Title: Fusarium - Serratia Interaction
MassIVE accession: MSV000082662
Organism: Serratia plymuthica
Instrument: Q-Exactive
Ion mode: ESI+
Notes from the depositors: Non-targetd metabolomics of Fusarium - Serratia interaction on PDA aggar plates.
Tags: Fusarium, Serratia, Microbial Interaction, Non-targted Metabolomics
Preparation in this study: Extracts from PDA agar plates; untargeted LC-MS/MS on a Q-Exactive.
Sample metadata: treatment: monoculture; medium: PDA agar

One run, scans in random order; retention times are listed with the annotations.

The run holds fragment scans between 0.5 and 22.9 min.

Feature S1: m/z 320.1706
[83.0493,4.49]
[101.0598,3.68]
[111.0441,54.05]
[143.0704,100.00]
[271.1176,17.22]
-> The ion is C14H26NO7+. It comes off at 606 s.
Peak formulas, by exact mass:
- m/z 83.0493 C5H7O+
- m/z 111.0441 C6H7O2+
- m/z 143.0704 C7H11O3+
- m/z 271.1176 C13H19O6+ loss of CH7NO

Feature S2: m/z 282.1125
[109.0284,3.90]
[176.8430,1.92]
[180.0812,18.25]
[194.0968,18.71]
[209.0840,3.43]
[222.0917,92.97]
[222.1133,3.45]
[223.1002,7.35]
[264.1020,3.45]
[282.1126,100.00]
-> C17H16NO3+; most likely C17H15NO3 as [M+H]+. No structure assigned. It comes off at 736 s.
Peak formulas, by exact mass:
- m/z 109.0284 C6H5O2+
- m/z 180.0812 C13H10N+
- m/z 194.0968 C14H12N+ loss of C3H4O3
- m/z 222.0917 C15H12NO+ loss of C2H4O2
- m/z 282.1126 C17H16NO3+ precursor

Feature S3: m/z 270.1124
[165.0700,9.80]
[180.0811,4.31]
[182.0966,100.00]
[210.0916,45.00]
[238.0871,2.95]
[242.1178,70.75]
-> C16H16NO3+; most likely C16H15NO3 as [M+H]+. No structure assigned. It comes off at 636 s.
Peak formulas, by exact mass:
- m/z 165.0700 C13H9+
- m/z 180.0811 C13H10N+ loss of C3H6O3
- m/z 182.0966 C13H12N+ loss of C3H4O3
- m/z 210.0916 C14H12NO+ loss of C2H4O2
- m/z 242.1178 C15H16NO2+ loss of CO

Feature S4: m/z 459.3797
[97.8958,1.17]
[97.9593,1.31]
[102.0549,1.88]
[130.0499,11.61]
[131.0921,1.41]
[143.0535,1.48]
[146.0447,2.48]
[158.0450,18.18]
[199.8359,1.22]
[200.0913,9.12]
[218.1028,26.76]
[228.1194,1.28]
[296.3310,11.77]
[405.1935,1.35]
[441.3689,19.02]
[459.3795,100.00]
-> C25H51N2O5+; most likely C25H50N2O5 as [M+H]+. No structure assigned. Class: Carboxylic acids and derivatives. It comes off at 907 s.
Peak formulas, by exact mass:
- m/z 102.0549 C4H8NO2+
- m/z 130.0499 C5H8NO3+
- m/z 146.0447 C5H8NO4+
- m/z 158.0450 C6H8NO4+
- m/z 200.0913 C9H14NO4+
- m/z 218.1028 C9H16NO5+
- m/z 296.3310 C20H42N+
- m/z 441.3689 C25H49N2O4+ loss of H2O
- m/z 459.3795 C25H51N2O5+ precursor

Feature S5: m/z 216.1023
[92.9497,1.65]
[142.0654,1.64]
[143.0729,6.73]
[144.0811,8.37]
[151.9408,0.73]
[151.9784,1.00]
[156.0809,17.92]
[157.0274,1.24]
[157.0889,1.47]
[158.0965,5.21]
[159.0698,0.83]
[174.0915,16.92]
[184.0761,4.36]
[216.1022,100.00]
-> C13H14NO2+; most likely C13H14NO2 as [M]+. No structure assigned. It comes off at 786 s.
Candidates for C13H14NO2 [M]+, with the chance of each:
- COC(=O)C[n+]1ccc(C)c2ccccc21 (in silico), p=0.14
- COC(=O)C[n+]1c(C)ccc2ccccc21 (in silico), p=0.05
- other, p=0.81
Peak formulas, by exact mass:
- m/z 142.0654 C10H8N+ loss of C3H6O2
- m/z 143.0729 C10H9N+•
- m/z 144.0811 C10H10N+ loss of C3H4O2
- m/z 156.0809 C11H10N+ loss of C2H4O2
- m/z 158.0965 C11H12N+ loss of C2H2O2
- m/z 174.0915 C11H12NO+ loss of C2H2O
- m/z 184.0761 C12H10NO+ loss of CH4O
- m/z 216.1022 C13H14NO2+ precursor

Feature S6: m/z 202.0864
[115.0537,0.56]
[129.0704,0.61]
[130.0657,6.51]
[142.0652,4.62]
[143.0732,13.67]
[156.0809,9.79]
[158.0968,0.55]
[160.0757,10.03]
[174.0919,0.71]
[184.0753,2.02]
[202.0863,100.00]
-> C12H12NO2+; most likely C12H11NO2 as [M+H]+. No structure assigned. It comes off at 637 s.
Peak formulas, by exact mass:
- m/z 115.0537 C9H7+ loss of C3H5NO2
- m/z 129.0704 C10H9+ loss of C2H3NO2
- m/z 130.0657 C9H8N+ loss of C3H4O2
- m/z 142.0652 C10H8N+ loss of C2H4O2
- m/z 143.0732 C10H9N+•
- m/z 156.0809 C11H10N+ loss of CH2O2
- m/z 158.0968 C11H12N+ loss of CO2
- m/z 160.0757 C10H10NO+ loss of C2H2O
- m/z 174.0919 C11H12NO+ loss of CO
- m/z 184.0753 C12H10NO+ loss of H2O
- m/z 202.0863 C12H12NO2+ precursor

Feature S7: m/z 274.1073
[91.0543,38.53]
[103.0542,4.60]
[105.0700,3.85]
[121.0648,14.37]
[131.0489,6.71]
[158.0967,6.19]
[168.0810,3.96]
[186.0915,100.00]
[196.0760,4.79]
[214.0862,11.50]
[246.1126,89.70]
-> The ion is C15H16NO4+. It comes off at 636 s.
Peak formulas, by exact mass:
- m/z 91.0543 C7H7+
- m/z 103.0542 C8H7+
- m/z 121.0648 C8H9O+
- m/z 131.0489 C9H7O+
- m/z 158.0967 C11H12N+
- m/z 186.0915 C12H12NO+ loss of C3H4O3
- m/z 196.0760 C13H10NO+ loss of C2H6O3
- m/z 214.0862 C13H12NO2+ loss of C2H4O2
- m/z 246.1126 C14H16NO3+ loss of CO

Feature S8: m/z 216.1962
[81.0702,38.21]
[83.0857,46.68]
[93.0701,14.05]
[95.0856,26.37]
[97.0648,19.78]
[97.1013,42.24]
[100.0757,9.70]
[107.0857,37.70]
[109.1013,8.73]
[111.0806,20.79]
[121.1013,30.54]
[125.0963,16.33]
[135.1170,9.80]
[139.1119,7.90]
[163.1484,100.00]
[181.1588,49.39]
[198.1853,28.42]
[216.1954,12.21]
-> The ion is C12H26NO2+. It comes off at 629 s.
Peak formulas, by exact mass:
- m/z 81.0702 C6H9+
- m/z 83.0857 C6H11+
- m/z 93.0701 C7H9+
- m/z 95.0856 C7H11+
- m/z 97.0648 C6H9O+
- m/z 97.1013 C7H13+
- m/z 100.0757 C5H10NO+
- m/z 107.0857 C8H11+
- m/z 109.1013 C8H13+
- m/z 111.0806 C7H11O+
- m/z 121.1013 C9H13+ loss of C3H13NO2
- m/z 135.1170 C10H15+ loss of C2H11NO2
- m/z 139.1119 C9H15O+ loss of C3H11NO
- m/z 163.1484 C12H19+ loss of 2 H2O + NH3
- m/z 181.1588 C12H21O+ loss of H2O + NH3
- m/z 198.1853 C12H24NO+ loss of H2O
- m/z 216.1954 C12H26NO2+ precursor

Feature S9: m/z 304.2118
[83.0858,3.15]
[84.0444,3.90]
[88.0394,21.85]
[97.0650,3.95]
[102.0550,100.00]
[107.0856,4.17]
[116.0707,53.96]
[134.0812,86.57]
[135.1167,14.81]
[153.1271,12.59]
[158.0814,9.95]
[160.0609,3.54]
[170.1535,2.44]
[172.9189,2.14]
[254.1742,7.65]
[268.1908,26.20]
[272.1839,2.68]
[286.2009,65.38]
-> Level 3: related to the [M+H]+ ion of 3-hydroxypentanoyl homoserine, CCC(O)CC(=O)NC(CCO)C(=O)O, with +C6H12 (+84.0939 Da). So [M+H]+ of C15H29NO5. The scaffold is a hypothesis. It comes off at 662 s.
Peak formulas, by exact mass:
- m/z 84.0444 C4H6NO+
- m/z 88.0394 C3H6NO2+
- m/z 102.0550 C4H8NO2+
- m/z 116.0707 C5H10NO2+
- m/z 134.0812 C5H12NO3+
- m/z 153.1271 C10H17O+
- m/z 158.0814 C7H12NO3+
- m/z 160.0609 C6H10NO4+
- m/z 170.1535 C10H20NO+
- m/z 254.1742 C14H24NO3+ loss of CH6O2
- m/z 268.1908 C15H26NO3+ loss of 2 H2O
- m/z 286.2009 C15H28NO4+ loss of H2O

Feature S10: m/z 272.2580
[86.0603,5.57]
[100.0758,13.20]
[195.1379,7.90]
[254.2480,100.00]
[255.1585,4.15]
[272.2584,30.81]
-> C16H34NO2+; most likely C16H33NO2 as [M+H]+. No structure assigned. It comes off at 794 s.
Candidates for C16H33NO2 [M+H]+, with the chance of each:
- CCCCCCCCCCCCN1CCOC(O)C1 (in silico), p=0.11
- other, p=0.89
Peak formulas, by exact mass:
- m/z 86.0603 C4H8NO+
- m/z 100.0758 C5H10NO+
- m/z 254.2480 C16H32NO+ loss of H2O
- m/z 272.2584 C16H34NO2+ precursor

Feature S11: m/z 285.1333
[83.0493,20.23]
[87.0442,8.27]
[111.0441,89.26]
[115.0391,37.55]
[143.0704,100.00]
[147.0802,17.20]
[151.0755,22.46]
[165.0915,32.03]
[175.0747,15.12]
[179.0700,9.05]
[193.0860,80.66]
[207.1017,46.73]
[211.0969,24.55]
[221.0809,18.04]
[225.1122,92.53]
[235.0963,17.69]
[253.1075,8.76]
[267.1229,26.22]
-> The ion is C14H21O6+. It comes off at 620 s.
Peak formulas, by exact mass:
- m/z 83.0493 C5H7O+
- m/z 87.0442 C4H7O2+
- m/z 111.0441 C6H7O2+
- m/z 115.0391 C5H7O3+
- m/z 143.0704 C7H11O3+
- m/z 147.0802 C10H11O+
- m/z 151.0755 C9H11O2+
- m/z 165.0915 C10H13O2+
- m/z 175.0747 C11H11O2+
- m/z 179.0700 C10H11O3+
- m/z 193.0860 C11H13O3+ loss of C3H8O3
- m/z 207.1017 C12H15O3+ loss of C2H6O3
- m/z 211.0969 C11H15O4+ loss of C3H6O2
- m/z 221.0809 C12H13O4+ loss of C2H8O2
- m/z 225.1122 C12H17O4+ loss of C2H4O2
- m/z 235.0963 C13H15O4+ loss of CH6O2
- m/z 253.1075 C13H17O5+ loss of CH4O
- m/z 267.1229 C14H19O5+ loss of H2O

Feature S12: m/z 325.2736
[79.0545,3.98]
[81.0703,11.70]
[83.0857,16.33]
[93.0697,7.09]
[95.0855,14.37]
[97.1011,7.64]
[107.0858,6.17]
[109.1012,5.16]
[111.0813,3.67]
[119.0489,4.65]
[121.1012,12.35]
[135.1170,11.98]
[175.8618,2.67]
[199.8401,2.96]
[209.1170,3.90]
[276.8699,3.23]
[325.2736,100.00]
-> The ion is C20H37O3+. It comes off at 951 s.
Peak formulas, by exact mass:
- m/z 79.0545 C6H7+
- m/z 81.0703 C6H9+
- m/z 83.0857 C6H11+
- m/z 93.0697 C7H9+
- m/z 95.0855 C7H11+
- m/z 97.1011 C7H13+
- m/z 107.0858 C8H11+
- m/z 109.1012 C8H13+
- m/z 111.0813 C7H11O+
- m/z 119.0489 C8H7O+
- m/z 121.1012 C9H13+
- m/z 135.1170 C10H15+
- m/z 325.2736 C20H37O3+ precursor

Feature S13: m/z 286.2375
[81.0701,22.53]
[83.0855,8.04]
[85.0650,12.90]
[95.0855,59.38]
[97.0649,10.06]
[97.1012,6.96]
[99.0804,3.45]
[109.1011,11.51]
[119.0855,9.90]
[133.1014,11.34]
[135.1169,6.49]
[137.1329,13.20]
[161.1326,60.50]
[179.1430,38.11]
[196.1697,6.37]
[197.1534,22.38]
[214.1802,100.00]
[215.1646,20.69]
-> The ion is C16H32NO3+. It comes off at 844 s.
Peak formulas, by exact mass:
- m/z 81.0701 C6H9+
- m/z 83.0855 C6H11+
- m/z 85.0650 C5H9O+
- m/z 95.0855 C7H11+
- m/z 97.0649 C6H9O+
- m/z 97.1012 C7H13+
- m/z 109.1011 C8H13+
- m/z 119.0855 C9H11+
- m/z 133.1014 C10H13+
- m/z 135.1169 C10H15+
- m/z 137.1329 C10H17+
- m/z 196.1697 C12H22NO+ loss of C4H10O2
- m/z 197.1534 C12H21O2+ loss of C4H11NO
- m/z 214.1802 C12H24NO2+ loss of C4H8O
- m/z 215.1646 C12H23O3+ loss of C4H9N

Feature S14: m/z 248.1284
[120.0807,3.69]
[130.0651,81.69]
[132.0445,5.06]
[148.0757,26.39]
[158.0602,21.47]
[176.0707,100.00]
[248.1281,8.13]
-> C14H18NO3+; most likely C14H17NO3 as [M+H]+. No structure assigned. It comes off at 620 s.
Peak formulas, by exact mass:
- m/z 130.0651 C9H8N+
- m/z 132.0445 C8H6NO+
- m/z 148.0757 C9H10NO+
- m/z 158.0602 C10H8NO+ loss of C4H10O2
- m/z 176.0707 C10H10NO2+ loss of C4H8O
- m/z 248.1281 C14H18NO3+ precursor

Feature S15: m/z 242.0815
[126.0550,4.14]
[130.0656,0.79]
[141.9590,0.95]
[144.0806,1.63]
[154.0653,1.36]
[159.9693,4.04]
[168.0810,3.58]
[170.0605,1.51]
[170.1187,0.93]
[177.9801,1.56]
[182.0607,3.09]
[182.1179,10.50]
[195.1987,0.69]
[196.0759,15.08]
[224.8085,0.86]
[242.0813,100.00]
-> The ion is C14H12NO3+. It comes off at 607 s.
Peak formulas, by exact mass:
- m/z 126.0550 C6H8NO2+
- m/z 130.0656 C9H8N+
- m/z 144.0806 C10H10N+ loss of C4H2O3
- m/z 154.0653 C11H8N+ loss of C3H4O3
- m/z 168.0810 C12H10N+ loss of C2H2O3
- m/z 170.0605 C11H8NO+ loss of C3H4O2
- m/z 182.0607 C12H8NO+ loss of C2H4O2
- m/z 196.0759 C13H10NO+ loss of CH2O2
- m/z 242.0813 C14H12NO3+ precursor

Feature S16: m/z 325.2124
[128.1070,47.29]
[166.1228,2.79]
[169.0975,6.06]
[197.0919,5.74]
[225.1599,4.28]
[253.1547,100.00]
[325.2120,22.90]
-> C17H29N2O4+; most likely C17H28N2O4 as [M+H]+. No structure assigned. It comes off at 635 s.
Peak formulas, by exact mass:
- m/z 128.1070 C7H14NO+
- m/z 169.0975 C8H13N2O2+
- m/z 197.0919 C9H13N2O3+
- m/z 225.1599 C12H21N2O2+
- m/z 253.1547 C13H21N2O3+ loss of C4H8O
- m/z 325.2120 C17H29N2O4+ precursor

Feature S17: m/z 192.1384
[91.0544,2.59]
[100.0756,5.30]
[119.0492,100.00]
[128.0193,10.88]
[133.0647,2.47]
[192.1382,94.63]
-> The ion is C12H18NO+. It comes off at 666 s.
Peak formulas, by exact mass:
- m/z 100.0756 C5H10NO+ loss of C7H8
- m/z 119.0492 C8H7O+ loss of C4H11N
- m/z 192.1382 C12H18NO+ precursor

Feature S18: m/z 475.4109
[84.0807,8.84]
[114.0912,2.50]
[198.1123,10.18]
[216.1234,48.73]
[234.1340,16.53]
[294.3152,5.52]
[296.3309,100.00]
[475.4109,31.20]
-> C26H55N2O5+; most likely C26H54N2O5 as [M+H]+. No structure assigned. Class: Organooxygen compounds. It comes off at 804 s.
Candidates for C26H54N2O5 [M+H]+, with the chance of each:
- CCCCCCCCCCCCCCCCNCCCCNCC(=O)C(O)C(O)C(O)CO (in silico), p=0.18
- CCCCCCCCCCCCCCCCNCCCCNCC1(O)OCC(O)C(O)C1O (in silico), p=0.04
- other, p=0.78
Peak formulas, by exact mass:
- m/z 84.0807 C5H10N+
- m/z 198.1123 C10H16NO3+
- m/z 216.1234 C10H18NO4+
- m/z 234.1340 C10H20NO5+
- m/z 294.3152 C20H40N+
- m/z 296.3309 C20H42N+
- m/z 475.4109 C26H55N2O5+ precursor

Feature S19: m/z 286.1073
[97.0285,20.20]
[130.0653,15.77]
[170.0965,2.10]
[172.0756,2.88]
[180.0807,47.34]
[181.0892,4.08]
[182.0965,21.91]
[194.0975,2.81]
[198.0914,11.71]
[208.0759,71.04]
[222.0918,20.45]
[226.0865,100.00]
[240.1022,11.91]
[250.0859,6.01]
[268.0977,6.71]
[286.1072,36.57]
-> C16H16NO4+; most likely C16H15NO4 as [M+H]+. No structure assigned. It comes off at 667 s.
Peak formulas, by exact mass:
- m/z 97.0285 C5H5O2+
- m/z 130.0653 C9H8N+
- m/z 180.0807 C13H10N+
- m/z 182.0965 C13H12N+
- m/z 198.0914 C13H12NO+ loss of C3H4O3
- m/z 208.0759 C14H10NO+ loss of C2H6O3
- m/z 222.0918 C15H12NO+ loss of CH2O2 + H2O
- m/z 226.0865 C14H12NO2+ loss of C2H4O2
- m/z 240.1022 C15H14NO2+ loss of CH2O2
- m/z 250.0859 C16H12NO2+ loss of 2 H2O
- m/z 268.0977 C16H14NO3+ loss of H2O
- m/z 286.1072 C16H16NO4+ precursor

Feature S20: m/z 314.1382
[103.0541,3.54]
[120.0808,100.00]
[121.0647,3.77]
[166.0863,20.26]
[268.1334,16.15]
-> C18H20NO4+; most likely C18H19NO4 as [M+H]+. No structure assigned. It comes off at 679 s.
Candidates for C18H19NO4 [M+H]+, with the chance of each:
- O=C(NC(Cc1ccccc1)C(=O)O)C(O)Cc1ccccc1 (in silico), p=0.14
- O=C(O)C(Cc1ccccc1)NC1OC(=O)C2C3C=CC(C3)C12, p=0.05
- other, p=0.81
Peak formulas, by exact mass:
- m/z 120.0808 C8H10N+
- m/z 166.0863 C9H12NO2+
- m/z 268.1334 C17H18NO2+ loss of CH2O2

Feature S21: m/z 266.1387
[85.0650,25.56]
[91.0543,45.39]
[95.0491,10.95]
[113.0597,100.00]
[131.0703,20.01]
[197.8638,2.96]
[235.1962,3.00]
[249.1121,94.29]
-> C14H20NO4+; most likely C14H16O4 as [M+NH4]+. No structure assigned. It comes off at 673 s.
Peak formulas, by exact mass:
- m/z 85.0650 C5H9O+
- m/z 91.0543 C7H7+
- m/z 95.0491 C6H7O+
- m/z 113.0597 C6H9O2+
- m/z 131.0703 C6H11O3+
- m/z 249.1121 C14H17O4+ loss of NH3

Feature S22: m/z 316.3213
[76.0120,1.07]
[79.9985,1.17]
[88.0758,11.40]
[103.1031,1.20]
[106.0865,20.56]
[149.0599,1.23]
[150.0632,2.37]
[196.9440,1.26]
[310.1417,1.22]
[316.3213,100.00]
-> The ion is C19H42NO2+. It comes off at 913 s.

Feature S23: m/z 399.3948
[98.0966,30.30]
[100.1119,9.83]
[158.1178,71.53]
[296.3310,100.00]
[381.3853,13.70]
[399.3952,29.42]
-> C24H51N2O2+; most likely C24H50N2O2 as [M+H]+. No structure assigned. It comes off at 857 s.
Peak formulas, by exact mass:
- m/z 98.0966 C6H12N+
- m/z 100.1119 C6H14N+
- m/z 158.1178 C8H16NO2+
- m/z 296.3310 C20H42N+
- m/z 381.3853 C24H49N2O+ loss of H2O
- m/z 399.3952 C24H51N2O2+ precursor

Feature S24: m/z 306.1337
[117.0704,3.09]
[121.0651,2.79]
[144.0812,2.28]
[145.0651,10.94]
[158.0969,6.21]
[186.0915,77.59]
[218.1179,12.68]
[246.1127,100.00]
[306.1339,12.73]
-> C16H20NO5+; most likely C16H19NO5 as [M+H]+. No structure assigned. It comes off at 722 s.
Candidates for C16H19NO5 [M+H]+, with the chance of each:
- COC(=O)C1CCC(=O)N1C(Cc1ccccc1)C(=O)OC (in silico), p=0.11
- other, p=0.89
Peak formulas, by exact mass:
- m/z 145.0651 C10H9O+
- m/z 158.0969 C11H12N+
- m/z 186.0915 C12H12NO+
- m/z 218.1179 C13H16NO2+ loss of C3H4O3
- m/z 246.1127 C14H16NO3+ loss of C2H4O2
- m/z 306.1339 C16H20NO5+ precursor

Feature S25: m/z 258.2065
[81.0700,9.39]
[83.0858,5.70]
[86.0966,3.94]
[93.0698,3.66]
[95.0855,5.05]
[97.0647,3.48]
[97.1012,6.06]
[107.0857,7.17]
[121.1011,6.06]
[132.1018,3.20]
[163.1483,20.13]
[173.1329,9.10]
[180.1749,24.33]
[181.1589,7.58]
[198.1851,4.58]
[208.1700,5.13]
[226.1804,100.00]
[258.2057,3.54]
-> C14H28NO3+; most likely C14H27NO3 as [M+H]+. No structure assigned. Class: Fatty Acyls. It comes off at 820 s.
Candidates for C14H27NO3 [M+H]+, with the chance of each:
- COC(=O)CCCCCCCCCCCC(N)=O (in silico), p=0.09
- 14-amino-14-oxotetradecanoic acid, NC(=O)CCCCCCCCCCCCC(=O)O (in silico), p=0.03
- other, p=0.88
Peak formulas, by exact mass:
- m/z 81.0700 C6H9+
- m/z 83.0858 C6H11+
- m/z 95.0855 C7H11+
- m/z 97.1012 C7H13+
- m/z 107.0857 C8H11+
- m/z 121.1011 C9H13+
- m/z 163.1483 C12H19+ loss of C2H9NO3
- m/z 173.1329 C13H17+ loss of CH11NO3
- m/z 180.1749 C12H22N+ loss of C2H6O3
- m/z 181.1589 C12H21O+ loss of C2H7NO2
- m/z 198.1851 C12H24NO+ loss of C2H4O2
- m/z 208.1700 C13H22NO+ loss of CH6O2
- m/z 226.1804 C13H24NO2+ loss of CH4O
- m/z 258.2057 C14H28NO3+ precursor

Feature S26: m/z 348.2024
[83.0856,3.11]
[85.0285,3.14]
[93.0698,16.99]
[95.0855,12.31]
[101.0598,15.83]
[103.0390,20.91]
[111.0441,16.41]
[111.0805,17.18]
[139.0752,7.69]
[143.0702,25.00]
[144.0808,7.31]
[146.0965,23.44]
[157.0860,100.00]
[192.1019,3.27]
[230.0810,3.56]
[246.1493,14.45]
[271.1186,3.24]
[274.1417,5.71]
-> The ion is C16H30NO7+. It comes off at 603 s.
Peak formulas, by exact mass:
- m/z 93.0698 C7H9+
- m/z 95.0855 C7H11+
- m/z 101.0598 C5H9O2+
- m/z 103.0390 C4H7O3+
- m/z 111.0441 C6H7O2+
- m/z 111.0805 C7H11O+
- m/z 139.0752 C8H11O2+
- m/z 143.0702 C7H11O3+
- m/z 157.0860 C8H13O3+
- m/z 246.1493 C15H20NO2+
